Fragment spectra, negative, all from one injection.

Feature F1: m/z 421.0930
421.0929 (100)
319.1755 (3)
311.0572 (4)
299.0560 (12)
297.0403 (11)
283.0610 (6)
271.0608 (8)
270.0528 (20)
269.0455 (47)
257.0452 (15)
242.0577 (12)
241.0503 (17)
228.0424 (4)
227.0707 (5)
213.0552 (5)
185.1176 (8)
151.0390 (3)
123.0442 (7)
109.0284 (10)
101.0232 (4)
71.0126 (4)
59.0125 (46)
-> Ion C23H17O8-, likely [M-H]- of C23H18O8; structure open. CE 27.5.
Annotated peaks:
  421.0929 C23H17O8- precursor
  311.0572 C17H11O6- (C6H6O2 lost)
  299.0560 C16H11O6- (C7H6O2 lost)
  297.0403 C16H9O6- (C7H8O2 lost)
  283.0610 C16H11O5- (C7H6O3 lost)
  271.0608 C15H11O5- (C8H6O3 lost)
  269.0455 C15H9O5- (C8H8O3 lost)
  257.0452 C14H9O5- (C9H8O3 lost)
  241.0503 C14H9O4- (C9H8O4 lost)
  213.0552 C13H9O3-

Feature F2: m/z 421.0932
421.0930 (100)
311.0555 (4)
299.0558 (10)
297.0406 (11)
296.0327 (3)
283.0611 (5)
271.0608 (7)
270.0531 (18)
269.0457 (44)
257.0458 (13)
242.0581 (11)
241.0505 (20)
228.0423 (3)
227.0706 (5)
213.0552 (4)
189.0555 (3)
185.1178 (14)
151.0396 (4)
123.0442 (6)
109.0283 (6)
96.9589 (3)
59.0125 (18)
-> Ion C23H17O8-, likely [M-H]- of C23H18O8; structure open. CE 27.5.
Annotated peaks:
  421.0930 C23H17O8- precursor
  299.0558 C16H11O6- (C7H6O2 lost)
  297.0406 C16H9O6- (C7H8O2 lost)
  283.0611 C16H11O5- (C7H6O3 lost)
  271.0608 C15H11O5- (C8H6O3 lost)
  270.0531 C15H10O5-•
  269.0457 C15H9O5- (C8H8O3 lost)
  257.0458 C14H9O5- (C9H8O3 lost)
  242.0581 C14H10O4-•
  241.0505 C14H9O4- (C9H8O4 lost)
  213.0552 C13H9O3-
  189.0555 C11H9O3-
  151.0396 C8H7O3-

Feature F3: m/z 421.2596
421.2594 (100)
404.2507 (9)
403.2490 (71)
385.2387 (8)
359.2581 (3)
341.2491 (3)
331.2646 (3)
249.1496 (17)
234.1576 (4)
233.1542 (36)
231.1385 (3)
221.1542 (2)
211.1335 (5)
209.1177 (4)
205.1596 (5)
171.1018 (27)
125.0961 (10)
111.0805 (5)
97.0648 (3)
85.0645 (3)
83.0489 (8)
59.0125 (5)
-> Ion formula C24H37O6-; adduct and structure open. CE 27.5.
Annotated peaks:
  421.2594 C24H37O6- precursor
  403.2490 C24H35O5- (H2O lost)
  385.2387 C24H33O4- (2 H2O lost)
  341.2491 C23H33O2- (CH4O4 lost)
  331.2646 C22H35O2- (C2H2O4 lost)
  249.1496 C15H21O3- (C9H16O3 lost)
  233.1542 C15H21O2- (C9H16O4 lost)
  211.1335 C12H19O3-
  205.1596 C14H21O-

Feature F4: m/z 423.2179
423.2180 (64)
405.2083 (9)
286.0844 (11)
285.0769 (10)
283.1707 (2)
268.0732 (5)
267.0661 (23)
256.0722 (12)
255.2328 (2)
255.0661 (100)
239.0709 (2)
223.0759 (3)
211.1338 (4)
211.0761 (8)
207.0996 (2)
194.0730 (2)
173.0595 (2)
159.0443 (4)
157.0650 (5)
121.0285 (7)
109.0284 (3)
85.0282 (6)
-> Ion formula C26H31O5-; adduct and structure open. CE 27.5.
Annotated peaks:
  423.2180 C26H31O5- precursor
  405.2083 C26H29O4- (H2O lost)
  286.0844 C16H14O5-•
  285.0769 C16H13O5- (C10H18 lost)
  267.0661 C16H11O4- (C10H20O lost)
  255.0661 C15H11O4- (C11H20O lost)
  211.1338 C12H19O3-
  211.0761 C14H11O2-

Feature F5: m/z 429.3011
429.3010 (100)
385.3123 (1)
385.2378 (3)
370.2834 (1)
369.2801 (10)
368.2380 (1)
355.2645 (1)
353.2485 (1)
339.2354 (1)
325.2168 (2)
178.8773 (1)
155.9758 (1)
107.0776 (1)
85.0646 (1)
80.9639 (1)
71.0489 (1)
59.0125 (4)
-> Ion formula C27H41O4-; adduct and structure open. CE 27.5.
Annotated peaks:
  429.3010 C27H41O4- precursor
  385.3123 C26H41O2- (CO2 lost)
  369.2801 C25H37O2- (C2H4O2 lost)
  355.2645 C24H35O2- (C3H6O2 lost)
  353.2485 C24H33O2- (C3H8O2 lost)

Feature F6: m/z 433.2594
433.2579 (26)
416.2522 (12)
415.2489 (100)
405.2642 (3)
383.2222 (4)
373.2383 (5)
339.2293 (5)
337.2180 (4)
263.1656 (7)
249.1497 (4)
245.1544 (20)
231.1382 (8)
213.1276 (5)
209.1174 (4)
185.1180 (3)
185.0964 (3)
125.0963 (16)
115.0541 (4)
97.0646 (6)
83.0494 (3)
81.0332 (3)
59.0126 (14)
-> Ion formula C25H37O6-; adduct and structure open. CE 27.5.
Annotated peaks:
  433.2579 C25H37O6- precursor
  415.2489 C25H35O5- (H2O lost)
  373.2383 C23H33O4- (C2H4O2 lost)
  263.1656 C16H23O3- (C9H14O3 lost)
  245.1544 C16H21O2- (C9H16O4 lost)

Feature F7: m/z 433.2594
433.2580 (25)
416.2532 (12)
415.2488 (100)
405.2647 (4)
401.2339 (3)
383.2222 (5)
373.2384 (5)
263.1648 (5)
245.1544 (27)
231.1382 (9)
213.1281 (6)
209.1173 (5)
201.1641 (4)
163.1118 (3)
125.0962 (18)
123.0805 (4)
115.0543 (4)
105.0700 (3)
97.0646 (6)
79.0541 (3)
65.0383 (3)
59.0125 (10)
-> Ion formula C25H37O6-; adduct and structure open. CE 27.5.
Annotated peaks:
  433.2580 C25H37O6- precursor
  415.2488 C25H35O5- (H2O lost)
  373.2384 C23H33O4- (C2H4O2 lost)
  263.1648 C16H23O3- (C9H14O3 lost)
  245.1544 C16H21O2- (C9H16O4 lost)
  213.1281 C15H17O-

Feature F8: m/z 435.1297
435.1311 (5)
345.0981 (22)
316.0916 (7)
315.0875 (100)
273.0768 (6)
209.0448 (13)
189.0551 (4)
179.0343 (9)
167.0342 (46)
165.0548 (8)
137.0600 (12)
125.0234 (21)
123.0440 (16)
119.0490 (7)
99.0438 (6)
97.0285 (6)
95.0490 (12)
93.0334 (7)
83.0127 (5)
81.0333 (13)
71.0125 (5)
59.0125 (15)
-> Putatively Nothofagin (C21H24O10, [M-H]-): O=C(CCc1ccc(O)cc1)c1c(O)cc(O)c(C2OC(CO)C(O)C(O)C2O)c1O. Class: Phenylpropanoids and polyketides / Linear 1,3-diarylpropanoids. CE 27.5.
Annotated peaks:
  435.1311 C21H23O10- precursor
  345.0981 C18H17O7- (C3H6O3 lost)
  315.0875 C17H15O6- (C4H8O4 lost)
  273.0768 C15H13O5- (*c1c(O)cc(O)c(C(=O)CCc2ccc(O)cc2)c1O)
  189.0551 C11H9O3-

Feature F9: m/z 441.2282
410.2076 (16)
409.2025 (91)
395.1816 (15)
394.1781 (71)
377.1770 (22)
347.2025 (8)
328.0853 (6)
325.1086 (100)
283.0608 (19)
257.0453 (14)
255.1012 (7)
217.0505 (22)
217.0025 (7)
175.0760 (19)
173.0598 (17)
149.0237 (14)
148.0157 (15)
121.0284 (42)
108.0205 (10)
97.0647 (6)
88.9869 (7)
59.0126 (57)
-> Ion formula C26H33O6-; adduct and structure open. CE 27.5.
Annotated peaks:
  409.2025 C25H29O5- (CH4O lost)
  377.1770 C24H25O4- (C2H8O2 lost)
  347.2025 C24H27O2- (C2H6O4 lost)
  325.1086 C19H17O5- (C7H16O lost)
  283.0608 C16H11O5- (C10H22O lost)
  257.0453 C14H9O5- (C12H24O lost)
  217.0505 C12H9O4-
  175.0760 C11H11O2-

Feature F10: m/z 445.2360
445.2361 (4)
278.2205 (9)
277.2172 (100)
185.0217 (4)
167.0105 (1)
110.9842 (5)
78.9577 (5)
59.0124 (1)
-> Ion C22H38O7P-, likely [M-H]- of C22H39O7P; structure open. Class: Glycerophospholipids. CE 27.5.
Possible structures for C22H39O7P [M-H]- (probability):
  CCC=CCC=CCC=CCCCCCCCC(=O)OCC(O)COP(=O)(O)OC (in silico) (13%)
  CCC=CCC=CCC=CCCCCCCCC(=O)OC(CO)COP(=O)(O)OC (in silico) (4%)
  not listed (83%)
Annotated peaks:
  445.2361 C22H38O7P- precursor
  277.2172 C18H29O2- (C4H9O5P lost)

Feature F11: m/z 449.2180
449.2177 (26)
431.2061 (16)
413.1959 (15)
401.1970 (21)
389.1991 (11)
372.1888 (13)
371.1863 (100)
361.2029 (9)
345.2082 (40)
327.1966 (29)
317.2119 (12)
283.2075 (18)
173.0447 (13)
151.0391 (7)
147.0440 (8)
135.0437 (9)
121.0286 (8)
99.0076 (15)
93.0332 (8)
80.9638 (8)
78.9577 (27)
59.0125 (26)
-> Ion formula C24H33O8-; adduct and structure open. CE 27.5.
Annotated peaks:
  449.2177 C24H33O8- precursor
  401.1970 C23H29O6- (CH4O2 lost)
  371.1863 C22H27O5- (C2H6O3 lost)
  361.2029 C21H29O5- (C3H4O3 lost)
  345.2082 C21H29O4- (C3H4O4 lost)
  327.1966 C21H27O3- (C3H6O5 lost)
  317.2119 C20H29O3- (C4H4O5 lost)
  283.2075 C20H27O- (C4H6O7 lost)

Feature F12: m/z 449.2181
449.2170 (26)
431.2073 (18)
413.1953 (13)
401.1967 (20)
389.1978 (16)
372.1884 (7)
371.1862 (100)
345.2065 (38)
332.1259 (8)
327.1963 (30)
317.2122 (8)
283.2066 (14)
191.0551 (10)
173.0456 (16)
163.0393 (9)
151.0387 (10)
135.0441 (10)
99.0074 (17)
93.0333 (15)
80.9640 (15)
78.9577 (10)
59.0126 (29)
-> Ion formula C24H33O8-; adduct and structure open. CE 27.5.
Annotated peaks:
  449.2170 C24H33O8- precursor
  431.2073 C24H31O7- (H2O lost)
  401.1967 C23H29O6- (CH4O2 lost)
  389.1978 C22H29O6- (C2H4O2 lost)
  371.1862 C22H27O5- (C2H6O3 lost)
  327.1963 C21H27O3- (C3H6O5 lost)
  317.2122 C20H29O3- (C4H4O5 lost)
  283.2066 C20H27O- (C4H6O7 lost)
  173.0456 C7H9O5-

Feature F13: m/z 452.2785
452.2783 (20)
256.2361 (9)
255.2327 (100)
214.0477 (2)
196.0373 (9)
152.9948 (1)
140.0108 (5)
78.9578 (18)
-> Lipid: LPE 16:0 (C21H44NO7P, [M-H]-). CE 27.5.
Annotated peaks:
  452.2783 C21H43NO7P- precursor
  255.2327 C16H31O2- (C5H12NO5P lost)

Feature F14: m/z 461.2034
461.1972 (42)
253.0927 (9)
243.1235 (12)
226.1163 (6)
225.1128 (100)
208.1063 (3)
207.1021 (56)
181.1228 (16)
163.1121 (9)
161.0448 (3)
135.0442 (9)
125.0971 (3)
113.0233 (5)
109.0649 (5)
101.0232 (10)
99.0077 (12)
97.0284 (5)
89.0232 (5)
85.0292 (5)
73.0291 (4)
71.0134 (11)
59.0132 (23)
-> Ion C21H33O11-, likely [M-H]- of C21H34O11; structure open. CE 27.5.
Annotated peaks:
  253.0927 C9H17O8-
  243.1235 C12H19O5-
  225.1128 C12H17O4-
  207.1021 C12H15O3-
  85.0292 C4H5O2-
  71.0134 C3H3O2-
  59.0132 C2H3O2-

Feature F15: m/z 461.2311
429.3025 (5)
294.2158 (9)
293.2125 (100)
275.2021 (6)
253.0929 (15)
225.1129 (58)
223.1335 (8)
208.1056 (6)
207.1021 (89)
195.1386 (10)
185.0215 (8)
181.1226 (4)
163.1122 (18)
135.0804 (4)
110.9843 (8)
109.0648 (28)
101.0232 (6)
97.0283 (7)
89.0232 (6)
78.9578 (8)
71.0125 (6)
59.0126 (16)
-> Ion C22H38O8P-, likely [M-H]- of C22H39O8P; structure open. Class: Glycerophospholipids. CE 27.5.
Possible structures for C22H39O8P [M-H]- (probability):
  CCC=CCC1OC1CC=CCCCCCCCC(=O)OCC(O)COP(=O)(O)OC (in silico) (6%)
  CCC=CCC(O)C=CC=CCCCCCCCC(=O)OCC(O)COP(=O)(O)OC (in silico) (4%)
  CCC=CCC(O)C=CC=CCCCCCCCC(=O)OC(CO)COP(=O)(O)OC (in silico) (3%)
  not listed (87%)
Annotated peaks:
  293.2125 C18H29O3- (C4H9O5P lost)
  275.2021 C18H27O2- (C4H11O6P lost)
  225.1129 C12H17O4-
  223.1335 C13H19O3-
  207.1021 C12H15O3-
  195.1386 C12H19O2-
  185.0215 C4H10O6P-

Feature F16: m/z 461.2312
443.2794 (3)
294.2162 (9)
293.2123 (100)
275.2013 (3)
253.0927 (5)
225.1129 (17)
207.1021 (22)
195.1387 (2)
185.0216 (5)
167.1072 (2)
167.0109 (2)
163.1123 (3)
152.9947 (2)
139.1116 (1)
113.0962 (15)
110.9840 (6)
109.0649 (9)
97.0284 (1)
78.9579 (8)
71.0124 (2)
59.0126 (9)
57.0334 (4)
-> Ion C22H38O8P-, likely [M-H]- of C22H39O8P; structure open. Class: Glycerophospholipids. CE 27.5.
Possible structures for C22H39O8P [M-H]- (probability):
  CCC=CCC1OC1CC=CCCCCCCCC(=O)OCC(O)COP(=O)(O)OC (in silico) (6%)
  CCC=CCC(O)C=CC=CCCCCCCCC(=O)OCC(O)COP(=O)(O)OC (in silico) (4%)
  CCC=CCC(O)C=CC=CCCCCCCCC(=O)OC(CO)COP(=O)(O)OC (in silico) (3%)
  not listed (87%)
Annotated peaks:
  293.2123 C18H29O3- (C4H9O5P lost)
  225.1129 C12H17O4-
  207.1021 C12H15O3-
  185.0216 C4H10O6P-

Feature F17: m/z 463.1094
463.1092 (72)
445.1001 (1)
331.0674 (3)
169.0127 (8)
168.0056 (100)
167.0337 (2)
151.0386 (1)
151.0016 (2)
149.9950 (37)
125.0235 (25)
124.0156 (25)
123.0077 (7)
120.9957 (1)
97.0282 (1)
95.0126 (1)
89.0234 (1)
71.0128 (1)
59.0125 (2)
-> Ion C18H14F3N8O4-; neutral C18H15F3N8O4, RDBE 14; structure open. CE 27.5.
Annotated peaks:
  463.1092 C18H14F3N8O4- precursor
  124.0156 C4H2N3O2-

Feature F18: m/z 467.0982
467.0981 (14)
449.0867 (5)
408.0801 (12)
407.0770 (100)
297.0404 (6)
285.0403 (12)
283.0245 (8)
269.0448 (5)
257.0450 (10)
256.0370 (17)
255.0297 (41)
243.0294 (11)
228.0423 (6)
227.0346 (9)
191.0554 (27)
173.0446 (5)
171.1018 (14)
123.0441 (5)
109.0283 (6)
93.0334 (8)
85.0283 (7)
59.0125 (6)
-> Ion formula C24H19O10-; adduct and structure open. CE 27.5.
Annotated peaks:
  467.0981 C24H19O10- precursor
  407.0770 C22H15O8- (C2H4O2 lost)
  297.0404 C16H9O6- (C8H10O4 lost)
  285.0403 C15H9O6- (C9H10O4 lost)
  243.0294 C13H7O5-
  227.0346 C13H7O4-

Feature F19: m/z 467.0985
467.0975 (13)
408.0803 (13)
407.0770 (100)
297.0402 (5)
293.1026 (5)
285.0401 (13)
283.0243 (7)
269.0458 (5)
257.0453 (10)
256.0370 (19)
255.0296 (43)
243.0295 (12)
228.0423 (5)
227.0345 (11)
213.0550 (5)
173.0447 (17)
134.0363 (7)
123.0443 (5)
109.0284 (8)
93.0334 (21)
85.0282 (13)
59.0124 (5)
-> Ion formula C24H19O10-; adduct and structure open. CE 27.5.
Annotated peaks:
  467.0975 C24H19O10- precursor
  407.0770 C22H15O8- (C2H4O2 lost)
  297.0402 C16H9O6- (C8H10O4 lost)
  285.0401 C15H9O6- (C9H10O4 lost)
  269.0458 C15H9O5- (C9H10O5 lost)
  257.0453 C14H9O5-
  243.0295 C13H7O5-
  227.0345 C13H7O4-

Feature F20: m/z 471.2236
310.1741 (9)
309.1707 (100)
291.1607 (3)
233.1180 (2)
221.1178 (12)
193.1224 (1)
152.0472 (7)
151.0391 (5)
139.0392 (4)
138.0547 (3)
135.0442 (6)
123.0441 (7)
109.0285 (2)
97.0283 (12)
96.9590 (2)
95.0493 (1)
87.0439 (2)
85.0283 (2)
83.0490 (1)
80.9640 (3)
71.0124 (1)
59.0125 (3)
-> Ion C23H35O10-, likely [M-H]- of C23H36O10; structure open. CE 27.5.
Annotated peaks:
  309.1707 C17H25O5- (C6H10O5 lost)
  221.1178 C13H17O3-

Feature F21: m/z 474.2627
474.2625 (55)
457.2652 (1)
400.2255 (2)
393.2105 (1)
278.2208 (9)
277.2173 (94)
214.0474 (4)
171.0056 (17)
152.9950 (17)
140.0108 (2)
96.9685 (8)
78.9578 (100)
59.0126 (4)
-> [M-H]- of LPE 18:3, C23H42NO7P (rule-based lipid annotation). The chain is known only by its carbons and double bonds. CE 27.5.
Annotated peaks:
  474.2625 C23H41NO7P- precursor
  277.2173 C18H29O2- (C5H12NO5P lost)

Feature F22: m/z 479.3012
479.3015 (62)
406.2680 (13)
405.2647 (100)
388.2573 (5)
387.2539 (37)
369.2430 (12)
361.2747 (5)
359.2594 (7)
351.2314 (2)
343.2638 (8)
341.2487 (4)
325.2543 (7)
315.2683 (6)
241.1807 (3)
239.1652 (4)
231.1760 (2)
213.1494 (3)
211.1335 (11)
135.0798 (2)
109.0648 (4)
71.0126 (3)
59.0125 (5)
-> Ion formula C27H43O7-; adduct and structure open. Class: Steroids and steroid derivatives. CE 27.5.
Annotated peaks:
  479.3015 C27H43O7- precursor
  405.2647 C24H37O5- (C3H6O2 lost)
  387.2539 C24H35O4- (C3H8O3 lost)
  361.2747 C23H37O3- (C4H6O4 lost)
  359.2594 C23H35O3- (C4H8O4 lost)
  325.2543 C23H33O- (C4H10O6 lost)
  211.1335 C12H19O3-

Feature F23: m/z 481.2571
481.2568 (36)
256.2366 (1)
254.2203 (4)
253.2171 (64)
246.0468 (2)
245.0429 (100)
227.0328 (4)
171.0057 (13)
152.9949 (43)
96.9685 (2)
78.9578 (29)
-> Level 3: LPG 16:1 | C22H43O9P | [M-H]-. CE 27.5.
Annotated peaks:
  481.2568 C22H42O9P- precursor
  253.2171 C16H29O2-
  245.0429 C6H14O8P-

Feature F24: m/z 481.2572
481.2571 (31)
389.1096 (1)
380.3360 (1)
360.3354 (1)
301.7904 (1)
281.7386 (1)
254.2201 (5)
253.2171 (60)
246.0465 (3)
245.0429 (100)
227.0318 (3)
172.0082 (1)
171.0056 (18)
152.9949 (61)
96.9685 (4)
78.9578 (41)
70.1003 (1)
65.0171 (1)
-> LPG 16:1, C22H43O9P, [M-H]-; lysophosphatidylglycerol by its class-specific fragments. CE 27.5.
Annotated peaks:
  481.2571 C22H42O9P- precursor
  253.2171 C16H29O2-
  245.0429 C6H14O8P-

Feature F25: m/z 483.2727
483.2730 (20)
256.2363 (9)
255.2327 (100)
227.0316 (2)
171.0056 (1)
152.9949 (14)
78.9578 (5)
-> LPG 16:0, C22H45O9P, [M-H]-; lysophosphatidylglycerol by its class-specific fragments. Branching and the place of the chain on the backbone are not determined. CE 27.5.
Annotated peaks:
  483.2730 C22H44O9P- precursor
  255.2327 C16H31O2-

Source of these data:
Source given for the study: Artocarpus heterophyllus
Instrument: Q Exactive
Project: Reference metabolome of Artocarpus heterophyllus, several tissues, redundant spectra removed
